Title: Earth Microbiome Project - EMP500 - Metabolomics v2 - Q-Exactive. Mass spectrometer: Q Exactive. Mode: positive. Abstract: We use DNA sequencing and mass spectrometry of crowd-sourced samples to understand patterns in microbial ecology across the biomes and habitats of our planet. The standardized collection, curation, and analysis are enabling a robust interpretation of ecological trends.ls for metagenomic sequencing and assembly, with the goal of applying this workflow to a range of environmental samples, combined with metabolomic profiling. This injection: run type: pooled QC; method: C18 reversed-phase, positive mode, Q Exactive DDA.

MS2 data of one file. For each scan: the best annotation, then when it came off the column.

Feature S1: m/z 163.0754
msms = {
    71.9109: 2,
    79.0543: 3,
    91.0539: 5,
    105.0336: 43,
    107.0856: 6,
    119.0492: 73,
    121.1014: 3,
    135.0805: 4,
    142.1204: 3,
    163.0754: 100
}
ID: Ion formula C10H11O2+; adduct and structure open. Observed at 6.2 min.
Peak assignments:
- 91.0539 C7H7+ (loss of C3H4O2)
- 105.0336 C7H5O+ (loss of C3H6O)
- 107.0856 C8H11+ (loss of C2O2)
- 119.0492 C8H7O+ (loss of C2H4O)
- 135.0805 C9H11O+ (loss of CO)
- 163.0754 C10H11O2+ (precursor)

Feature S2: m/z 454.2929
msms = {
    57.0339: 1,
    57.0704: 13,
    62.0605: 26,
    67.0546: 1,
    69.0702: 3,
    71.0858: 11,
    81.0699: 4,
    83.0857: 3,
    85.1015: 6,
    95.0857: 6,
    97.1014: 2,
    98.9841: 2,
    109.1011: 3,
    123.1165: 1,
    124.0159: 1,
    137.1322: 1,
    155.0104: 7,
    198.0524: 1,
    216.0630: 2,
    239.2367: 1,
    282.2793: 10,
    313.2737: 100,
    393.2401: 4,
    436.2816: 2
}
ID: Fragments are those of a lysophosphatidylethanolamine. Mass fits LPE 16:0, C21H44NO7P, as [M+H]+. The spectrum gives chain length, not branching or attachment site. Observed at 6.2 min.
Peak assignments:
- 57.0704 C4H9+
- 62.0605 C2H8NO+
- 71.0858 C5H11+
- 85.1015 C6H13+
- 95.0857 C7H11+
- 155.0104 C3H8O5P+
- 282.2793 C18H36NO+ (loss of C3H9O6P)
- 313.2737 C19H37O3+ (loss of C2H8NO4P)

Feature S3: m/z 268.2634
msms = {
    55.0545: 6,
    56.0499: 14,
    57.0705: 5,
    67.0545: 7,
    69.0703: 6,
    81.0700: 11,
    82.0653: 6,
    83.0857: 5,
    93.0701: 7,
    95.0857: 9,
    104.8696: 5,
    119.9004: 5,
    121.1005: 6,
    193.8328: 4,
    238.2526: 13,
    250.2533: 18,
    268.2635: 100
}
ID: Ion formula C17H34NO+; adduct and structure open. Observed at 5.7 min.
Peak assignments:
- 55.0545 C4H7+
- 56.0499 C3H6N+
- 57.0705 C4H9+
- 67.0545 C5H7+
- 69.0703 C5H9+ (loss of C12H25NO)
- 81.0700 C6H9+ (loss of C11H25NO)
- 82.0653 C5H8N+ (loss of C12H26O)
- 83.0857 C6H11+ (loss of C11H23NO)
- 93.0701 C7H9+ (loss of C10H25NO)
- 95.0857 C7H11+ (loss of C10H23NO)
- 121.1005 C9H13+ (loss of C8H21NO)
- 238.2526 C16H32N+ (loss of CH2O)
- 250.2533 C17H32N+ (loss of H2O)
- 268.2635 C17H34NO+ (precursor)

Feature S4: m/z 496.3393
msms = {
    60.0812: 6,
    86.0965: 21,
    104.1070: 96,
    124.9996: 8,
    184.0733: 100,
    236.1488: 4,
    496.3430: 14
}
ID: [M+H]+ of LPC 16:0, C24H50NO7P (rule-based lipid annotation). The spectrum gives chain length, not branching or attachment site. Observed at 6.3 min.
Peak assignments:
- 60.0812 C3H10N+
- 86.0965 C5H12N+
- 104.1070 C5H14NO+
- 124.9996 C2H6O4P+
- 184.0733 C5H15NO4P+
- 496.3430 C24H51NO7P+ (precursor)

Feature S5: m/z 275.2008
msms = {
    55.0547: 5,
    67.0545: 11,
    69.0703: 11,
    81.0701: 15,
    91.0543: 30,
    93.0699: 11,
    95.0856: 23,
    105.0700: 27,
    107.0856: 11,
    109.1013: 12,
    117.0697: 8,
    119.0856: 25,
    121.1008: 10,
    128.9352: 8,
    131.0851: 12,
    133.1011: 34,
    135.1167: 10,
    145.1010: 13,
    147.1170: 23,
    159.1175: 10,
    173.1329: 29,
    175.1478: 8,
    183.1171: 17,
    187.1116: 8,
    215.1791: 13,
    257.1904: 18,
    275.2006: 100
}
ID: Ion formula C18H27O2+; adduct and structure open. Observed at 5.7 min.
Peak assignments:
- 55.0547 C4H7+
- 67.0545 C5H7+
- 69.0703 C5H9+
- 81.0701 C6H9+ (loss of C12H18O2)
- 91.0543 C7H7+ (loss of C11H20O2)
- 93.0699 C7H9+ (loss of C11H18O2)
- 95.0856 C7H11+ (loss of C11H16O2)
- 105.0700 C8H9+ (loss of C10H18O2)
- 107.0856 C8H11+ (loss of C10H16O2)
- 109.1013 C8H13+ (loss of C10H14O2)
- 117.0697 C9H9+ (loss of C9H18O2)
- 119.0856 C9H11+ (loss of C9H16O2)
- 121.1008 C9H13+ (loss of C9H14O2)
- 131.0851 C10H11+ (loss of C8H16O2)
- 133.1011 C10H13+ (loss of C8H14O2)
- 135.1167 C10H15+ (loss of C8H12O2)
- 145.1010 C11H13+ (loss of C7H14O2)
- 147.1170 C11H15+ (loss of C7H12O2)
- 159.1175 C12H15+ (loss of C6H12O2)
- 173.1329 C13H17+ (loss of C5H10O2)
- 175.1478 C13H19+ (loss of C5H8O2)
- 187.1116 C13H15O+ (loss of C5H12O)
- 215.1791 C16H23+ (loss of C2H4O2)
- 257.1904 C18H25O+ (loss of H2O)
- 275.2006 C18H27O2+ (precursor)

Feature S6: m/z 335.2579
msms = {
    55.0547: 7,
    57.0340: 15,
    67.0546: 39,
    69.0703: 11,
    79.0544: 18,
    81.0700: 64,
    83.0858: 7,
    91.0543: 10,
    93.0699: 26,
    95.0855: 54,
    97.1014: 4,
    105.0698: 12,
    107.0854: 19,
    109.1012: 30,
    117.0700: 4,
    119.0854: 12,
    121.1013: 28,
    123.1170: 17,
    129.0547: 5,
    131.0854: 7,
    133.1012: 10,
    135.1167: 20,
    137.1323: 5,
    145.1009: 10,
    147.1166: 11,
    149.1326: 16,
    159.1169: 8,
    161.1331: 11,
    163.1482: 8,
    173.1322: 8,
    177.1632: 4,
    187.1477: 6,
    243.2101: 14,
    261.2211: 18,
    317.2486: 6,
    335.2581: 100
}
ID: Ion formula C21H35O3+; adduct and structure open. Observed at 5.5 min.
Peak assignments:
- 55.0547 C4H7+
- 57.0340 C3H5O+
- 67.0546 C5H7+
- 69.0703 C5H9+
- 79.0544 C6H7+
- 81.0700 C6H9+
- 83.0858 C6H11+
- 91.0543 C7H7+
- 93.0699 C7H9+
- 95.0855 C7H11+
- 97.1014 C7H13+
- 105.0698 C8H9+
- 107.0854 C8H11+
- 109.1012 C8H13+
- 117.0700 C9H9+
- 119.0854 C9H11+
- 121.1013 C9H13+
- 123.1170 C9H15+
- 129.0547 C6H9O3+
- 131.0854 C10H11+
- 133.1012 C10H13+
- 135.1167 C10H15+
- 137.1323 C10H17+ (loss of C11H18O3)
- 145.1009 C11H13+ (loss of C10H22O3)
- 147.1166 C11H15+ (loss of C10H20O3)
- 149.1326 C11H17+ (loss of C10H18O3)
- 159.1169 C12H15+ (loss of C9H20O3)
- 161.1331 C12H17+ (loss of C9H18O3)
- 163.1482 C12H19+ (loss of C9H16O3)
- 173.1322 C13H17+ (loss of C8H18O3)
- 177.1632 C13H21+ (loss of C8H14O3)
- 187.1477 C14H19+ (loss of C7H16O3)
- 243.2101 C18H27+ (loss of C3H8O3)
- 261.2211 C18H29O+ (loss of C3H6O2)
- 335.2581 C21H35O3+ (precursor)

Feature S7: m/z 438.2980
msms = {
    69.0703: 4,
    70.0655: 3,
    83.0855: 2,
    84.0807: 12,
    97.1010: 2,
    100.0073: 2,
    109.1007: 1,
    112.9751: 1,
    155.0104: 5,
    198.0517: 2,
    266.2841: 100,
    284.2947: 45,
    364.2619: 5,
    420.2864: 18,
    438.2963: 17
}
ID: LPE O-16:1, C21H44NO6P, [M+H]+ (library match). Double-bond position and branching are not determined. Observed at 6.4 min.
Peak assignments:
- 83.0855 C6H11+
- 84.0807 C5H10N+
- 97.1010 C7H13+
- 155.0104 C3H8O5P+
- 198.0517 C5H13NO5P+
- 266.2841 C18H36N+ (loss of C3H9O6P)
- 284.2947 C18H38NO+ (loss of C3H7O5P)
- 364.2619 C18H39NO4P+ (loss of C3H6O2)
- 420.2864 C21H43NO5P+ (loss of H2O)
- 438.2963 C21H45NO6P+ (precursor)

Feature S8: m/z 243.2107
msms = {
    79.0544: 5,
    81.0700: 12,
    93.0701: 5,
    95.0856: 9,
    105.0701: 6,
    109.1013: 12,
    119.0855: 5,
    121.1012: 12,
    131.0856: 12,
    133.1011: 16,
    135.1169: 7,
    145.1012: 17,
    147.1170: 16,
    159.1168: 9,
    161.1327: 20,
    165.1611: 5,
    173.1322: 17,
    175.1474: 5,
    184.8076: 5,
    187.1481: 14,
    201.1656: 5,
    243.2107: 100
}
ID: Ion formula C18H27+; adduct and structure open. Observed at 5.6 min.
Peak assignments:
- 79.0544 C6H7+ (loss of C12H20)
- 81.0700 C6H9+ (loss of C12H18)
- 93.0701 C7H9+ (loss of C11H18)
- 95.0856 C7H11+ (loss of C11H16)
- 105.0701 C8H9+ (loss of C10H18)
- 109.1013 C8H13+ (loss of C10H14)
- 119.0855 C9H11+ (loss of C9H16)
- 121.1012 C9H13+ (loss of C9H14)
- 131.0856 C10H11+ (loss of C8H16)
- 133.1011 C10H13+ (loss of C8H14)
- 135.1169 C10H15+ (loss of C8H12)
- 145.1012 C11H13+ (loss of C7H14)
- 147.1170 C11H15+ (loss of C7H12)
- 159.1168 C12H15+ (loss of C6H12)
- 161.1327 C12H17+ (loss of C6H10)
- 173.1322 C13H17+ (loss of C5H10)
- 175.1474 C13H19+ (loss of C5H8)
- 187.1481 C14H19+ (loss of C4H8)
- 243.2107 C18H27+ (precursor)

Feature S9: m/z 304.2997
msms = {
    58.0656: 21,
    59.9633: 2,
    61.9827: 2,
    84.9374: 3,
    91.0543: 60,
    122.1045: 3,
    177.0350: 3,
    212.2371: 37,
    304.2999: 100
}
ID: Ion formula C21H38N+; adduct and structure open. Observed at 6.4 min.
Peak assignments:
- 58.0656 C3H8N+
- 91.0543 C7H7+
- 212.2371 C14H30N+ (loss of C7H8)
- 304.2999 C21H38N+ (precursor)

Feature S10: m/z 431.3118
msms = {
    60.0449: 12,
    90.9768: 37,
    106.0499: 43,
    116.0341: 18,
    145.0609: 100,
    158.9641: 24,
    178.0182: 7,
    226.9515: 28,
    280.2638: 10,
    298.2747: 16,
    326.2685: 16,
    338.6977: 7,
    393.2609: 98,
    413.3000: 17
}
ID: Ion C22H43N2O6+, likely [M+H]+ of C22H42N2O6; structure open. Observed at 6.3 min.
Possible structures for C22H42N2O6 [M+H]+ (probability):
- N-3-hydroxy-13-methyl-hexadecanoyl glycyl-serine, CC(C)CCCCCCCCCCCC(O)CC(=O)NCC(=O)NC(CO)C(=O)O 24%
- CCCCCCCCCCCCCCC(O)CC(=O)NCC(=O)NC(CO)C(=O)O (in silico) 8%
- CCCC(C)CCCCCCCCCC(O)CC(=O)NCC(=O)NC(CO)C(=O)O 8%
- other 60%
Peak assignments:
- 60.0449 C2H6NO+
- 106.0499 C3H8NO3+
- 116.0341 C4H6NO3+
- 145.0609 C5H9N2O3+
- 280.2638 C18H34NO+ (loss of C4H9NO5)
- 298.2747 C18H36NO2+ (loss of C4H7NO4)
- 326.2685 C19H36NO3+ (loss of C3H7NO3)
- 413.3000 C22H41N2O5+ (loss of H2O)

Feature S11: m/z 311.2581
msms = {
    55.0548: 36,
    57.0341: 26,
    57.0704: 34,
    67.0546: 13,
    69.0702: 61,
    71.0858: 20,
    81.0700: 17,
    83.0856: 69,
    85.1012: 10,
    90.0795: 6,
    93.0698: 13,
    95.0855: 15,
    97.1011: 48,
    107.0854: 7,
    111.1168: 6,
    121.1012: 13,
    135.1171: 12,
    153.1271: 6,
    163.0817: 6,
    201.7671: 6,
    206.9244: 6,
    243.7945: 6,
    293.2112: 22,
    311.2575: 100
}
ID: Ion formula C19H35O3+; adduct and structure open. Observed at 6.1 min.
Peak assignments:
- 55.0548 C4H7+
- 57.0341 C3H5O+
- 57.0704 C4H9+
- 67.0546 C5H7+
- 69.0702 C5H9+
- 71.0858 C5H11+
- 81.0700 C6H9+
- 83.0856 C6H11+
- 85.1012 C6H13+
- 93.0698 C7H9+
- 95.0855 C7H11+
- 97.1011 C7H13+
- 107.0854 C8H11+
- 111.1168 C8H15+
- 121.1012 C9H13+ (loss of C10H22O3)
- 135.1171 C10H15+ (loss of C9H20O3)
- 153.1271 C10H17O+ (loss of C9H18O2)
- 311.2575 C19H35O3+ (precursor)

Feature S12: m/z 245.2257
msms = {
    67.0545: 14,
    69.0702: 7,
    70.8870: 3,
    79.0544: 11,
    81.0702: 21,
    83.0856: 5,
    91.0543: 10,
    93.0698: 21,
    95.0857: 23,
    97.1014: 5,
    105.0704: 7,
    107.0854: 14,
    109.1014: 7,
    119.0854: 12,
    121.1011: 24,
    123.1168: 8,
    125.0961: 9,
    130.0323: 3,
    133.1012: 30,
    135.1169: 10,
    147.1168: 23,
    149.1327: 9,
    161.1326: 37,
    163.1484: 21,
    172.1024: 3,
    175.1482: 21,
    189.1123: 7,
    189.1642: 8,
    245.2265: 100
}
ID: Ion formula C18H29+; adduct and structure open. Observed at 5.8 min.
Peak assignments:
- 67.0545 C5H7+ (loss of C13H22)
- 69.0702 C5H9+ (loss of C13H20)
- 79.0544 C6H7+ (loss of C12H22)
- 81.0702 C6H9+ (loss of C12H20)
- 83.0856 C6H11+ (loss of C12H18)
- 91.0543 C7H7+ (loss of C11H22)
- 93.0698 C7H9+ (loss of C11H20)
- 95.0857 C7H11+ (loss of C11H18)
- 97.1014 C7H13+ (loss of C11H16)
- 105.0704 C8H9+ (loss of C10H20)
- 107.0854 C8H11+ (loss of C10H18)
- 109.1014 C8H13+ (loss of C10H16)
- 119.0854 C9H11+ (loss of C9H18)
- 121.1011 C9H13+ (loss of C9H16)
- 123.1168 C9H15+ (loss of C9H14)
- 133.1012 C10H13+ (loss of C8H16)
- 135.1169 C10H15+ (loss of C8H14)
- 147.1168 C11H15+ (loss of C7H14)
- 149.1327 C11H17+ (loss of C7H12)
- 161.1326 C12H17+ (loss of C6H12)
- 163.1484 C12H19+ (loss of C6H10)
- 175.1482 C13H19+ (loss of C5H10)
- 189.1642 C14H21+ (loss of C4H8)
- 245.2265 C18H29+ (precursor)

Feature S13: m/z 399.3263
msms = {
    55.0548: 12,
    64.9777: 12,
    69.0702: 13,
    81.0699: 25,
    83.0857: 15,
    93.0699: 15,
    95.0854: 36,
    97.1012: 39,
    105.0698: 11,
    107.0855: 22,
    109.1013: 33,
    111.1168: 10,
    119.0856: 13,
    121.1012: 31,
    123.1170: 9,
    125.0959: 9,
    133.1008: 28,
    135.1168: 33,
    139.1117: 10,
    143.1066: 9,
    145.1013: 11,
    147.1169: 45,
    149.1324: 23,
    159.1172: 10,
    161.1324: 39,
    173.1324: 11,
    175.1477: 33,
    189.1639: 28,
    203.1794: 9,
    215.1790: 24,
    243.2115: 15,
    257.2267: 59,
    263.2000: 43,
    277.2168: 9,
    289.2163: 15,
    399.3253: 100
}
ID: Ion formula C27H43O2+; adduct and structure open. Observed at 6.5 min.
Possible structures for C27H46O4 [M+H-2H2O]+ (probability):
- 3beta,7beta-Dihydroxy-5beta-cholestan-26-oic acid, CC(CCCC(C)C1CCC2C3C(O)CC4CC(O)CCC4(C)C3CCC12C)C(=O)O 6%
- 3beta,12alpha-Dihydroxy-5beta-cholestan-26-oic acid, CC(CCCC(C)C1CCC2C3CCC4CC(O)CCC4(C)C3CC(O)C12C)C(=O)O 5%
- CC(CCCC(C)C1C(O)CC2C3CCC4CC(O)CCC4(C)C3CCC21C)C(=O)O (in silico) 4%
- 7beta-isopropylchenodeoxycholic acid, CC(CCC(=O)O)C1CCC2C3C(CCC12C)C1(C)CCC(O)CC1CC3(O)C(C)C 3%
- CC(C)CCCC(C(=O)O)C1C(O)CC2C3CCC4CC(O)CCC4(C)C3CCC21C 3%
- other 79%
Peak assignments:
- 55.0548 C4H7+
- 69.0702 C5H9+
- 81.0699 C6H9+
- 83.0857 C6H11+
- 93.0699 C7H9+
- 95.0854 C7H11+
- 97.1012 C7H13+
- 105.0698 C8H9+
- 107.0855 C8H11+
- 109.1013 C8H13+
- 111.1168 C8H15+
- 119.0856 C9H11+
- 121.1012 C9H13+
- 123.1170 C9H15+
- 125.0959 C8H13O+
- 133.1008 C10H13+
- 135.1168 C10H15+
- 139.1117 C9H15O+
- 143.1066 C8H15O2+
- 145.1013 C11H13+
- 147.1169 C11H15+
- 149.1324 C11H17+
- 159.1172 C12H15+
- 161.1324 C12H17+
- 173.1324 C13H17+
- 175.1477 C13H19+
- 189.1639 C14H21+
- 203.1794 C15H23+ (loss of C12H20O2)
- 215.1790 C16H23+ (loss of C11H20O2)
- 243.2115 C18H27+ (loss of C9H16O2)
- 257.2267 C19H29+ (loss of C8H14O2)
- 263.2000 C17H27O2+ (loss of C10H16)
- 277.2168 C18H29O2+ (loss of C9H14)
- 289.2163 C19H29O2+ (loss of C8H14)
- 399.3253 C27H43O2+ (precursor)

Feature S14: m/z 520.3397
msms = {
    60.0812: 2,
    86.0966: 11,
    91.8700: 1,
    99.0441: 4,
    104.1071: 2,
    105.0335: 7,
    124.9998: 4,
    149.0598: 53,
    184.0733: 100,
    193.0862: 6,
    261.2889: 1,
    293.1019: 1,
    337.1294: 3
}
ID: lysophosphatidylcholine; LPC 18:2; C26H50NO7P; [M+H]+. The chain is known only by its carbons and double bonds. Observed at 6.0 min.
Peak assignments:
- 86.0966 C5H12N+
- 105.0335 C7H5O+
- 149.0598 C9H9O2+
- 184.0733 C5H15NO4P+
- 193.0862 C11H13O3+

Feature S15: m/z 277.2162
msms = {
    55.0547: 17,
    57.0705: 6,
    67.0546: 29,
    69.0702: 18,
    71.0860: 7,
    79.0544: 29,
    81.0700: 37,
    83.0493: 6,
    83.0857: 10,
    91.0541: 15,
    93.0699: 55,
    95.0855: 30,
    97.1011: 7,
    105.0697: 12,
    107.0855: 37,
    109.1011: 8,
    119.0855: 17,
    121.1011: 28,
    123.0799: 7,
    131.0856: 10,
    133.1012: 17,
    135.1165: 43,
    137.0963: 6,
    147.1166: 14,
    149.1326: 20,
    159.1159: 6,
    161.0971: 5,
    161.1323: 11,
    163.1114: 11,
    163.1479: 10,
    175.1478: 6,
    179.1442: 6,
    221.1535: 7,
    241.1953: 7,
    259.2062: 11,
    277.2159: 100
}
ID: Ion formula C18H29O2+; adduct and structure open. Observed at 5.8 min.
Peak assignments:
- 55.0547 C4H7+
- 57.0705 C4H9+
- 67.0546 C5H7+
- 69.0702 C5H9+
- 71.0860 C5H11+
- 79.0544 C6H7+ (loss of C12H22O2)
- 81.0700 C6H9+ (loss of C12H20O2)
- 83.0493 C5H7O+ (loss of C13H22O)
- 83.0857 C6H11+ (loss of C12H18O2)
- 91.0541 C7H7+ (loss of C11H22O2)
- 93.0699 C7H9+ (loss of C11H20O2)
- 95.0855 C7H11+ (loss of C11H18O2)
- 97.1011 C7H13+ (loss of C11H16O2)
- 105.0697 C8H9+ (loss of C10H20O2)
- 107.0855 C8H11+ (loss of C10H18O2)
- 109.1011 C8H13+ (loss of C10H16O2)
- 119.0855 C9H11+ (loss of C9H18O2)
- 121.1011 C9H13+ (loss of C9H16O2)
- 123.0799 C8H11O+ (loss of C10H18O)
- 131.0856 C10H11+ (loss of C8H18O2)
- 133.1012 C10H13+ (loss of C8H16O2)
- 135.1165 C10H15+ (loss of C8H14O2)
- 137.0963 C9H13O+ (loss of C9H16O)
- 147.1166 C11H15+ (loss of C7H14O2)
- 149.1326 C11H17+ (loss of C7H12O2)
- 159.1159 C12H15+ (loss of C6H14O2)
- 161.0971 C11H13O+ (loss of C7H16O)
- 161.1323 C12H17+ (loss of C6H12O2)
- 163.1114 C11H15O+ (loss of C7H14O)
- 163.1479 C12H19+ (loss of C6H10O2)
- 175.1478 C13H19+ (loss of C5H10O2)
- 221.1535 C14H21O2+ (loss of C4H8)
- 241.1953 C18H25+ (loss of 2 H2O)
- 259.2062 C18H27O+ (loss of H2O)
- 277.2159 C18H29O2+ (precursor)

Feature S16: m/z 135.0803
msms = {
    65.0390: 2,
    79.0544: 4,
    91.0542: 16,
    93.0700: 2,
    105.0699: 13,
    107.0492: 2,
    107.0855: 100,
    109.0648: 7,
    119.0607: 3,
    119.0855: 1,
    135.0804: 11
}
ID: Ion formula C9H11O+; adduct and structure open. Observed at 5.6 min.
Peak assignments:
- 79.0544 C6H7+ (loss of C3H4O)
- 91.0542 C7H7+ (loss of C2H4O)
- 105.0699 C8H9+ (loss of CH2O)
- 107.0855 C8H11+ (loss of CO)
- 109.0648 C7H9O+ (loss of C2H2)
- 135.0804 C9H11O+ (precursor)

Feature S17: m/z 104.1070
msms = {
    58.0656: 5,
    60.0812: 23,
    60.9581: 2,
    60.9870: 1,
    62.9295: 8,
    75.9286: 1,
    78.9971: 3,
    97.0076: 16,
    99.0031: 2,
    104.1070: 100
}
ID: C5H14NO, seen as [M]+; assigned to Choline, C[N+](C)(C)CCO. Observed at 6.0 min.
Possible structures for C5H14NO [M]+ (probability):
- Choline, C[N+](C)(C)CCO 92%
- other 8%
Peak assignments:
- 58.0656 C3H8N+ dimethyliminium
- 60.0812 C3H10N+ protonated trimethylamine
- 104.1070 C5H14NO+ (precursor)
